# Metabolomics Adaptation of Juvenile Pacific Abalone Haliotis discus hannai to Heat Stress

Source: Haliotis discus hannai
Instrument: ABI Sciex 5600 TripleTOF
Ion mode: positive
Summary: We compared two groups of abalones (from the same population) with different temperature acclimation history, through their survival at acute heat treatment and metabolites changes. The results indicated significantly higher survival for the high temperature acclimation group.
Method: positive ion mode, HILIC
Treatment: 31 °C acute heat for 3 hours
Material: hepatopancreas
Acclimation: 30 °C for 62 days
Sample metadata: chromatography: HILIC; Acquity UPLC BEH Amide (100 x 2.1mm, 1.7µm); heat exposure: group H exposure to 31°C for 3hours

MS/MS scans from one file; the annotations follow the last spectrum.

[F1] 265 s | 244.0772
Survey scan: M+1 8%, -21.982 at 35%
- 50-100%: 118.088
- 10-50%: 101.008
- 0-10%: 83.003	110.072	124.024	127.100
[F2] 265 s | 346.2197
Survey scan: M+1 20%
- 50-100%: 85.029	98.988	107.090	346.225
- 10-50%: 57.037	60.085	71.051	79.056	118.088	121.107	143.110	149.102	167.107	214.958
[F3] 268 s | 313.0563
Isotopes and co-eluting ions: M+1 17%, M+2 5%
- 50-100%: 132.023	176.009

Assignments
F1 (244.0772): Likely formula C8H15NO6 ([M+Na]+, ion C8H15NNaO6+). Class: Organooxygen compounds. Another ion of the same compound would help confirm this.
Peaks: 118.088: C5H12NO2+; 124.024: C2H6NO5+
F2 (346.2197): Level 3: CAR 10:1;O2 | C17H31NO6 | [M+H]+.
Peaks: 71.051: C4H7O+; 79.056: C6H7+; 85.029: C4H5O2+; 118.088: C5H12NO2+; 167.107: C10H15O2+; 346.225: C17H32NO6+ (precursor)
F3 (313.0563): Composition C14H14KN2O4+; not identified further. Another ion of the same compound would help confirm this.
Peaks: 132.023: C6H7KN+
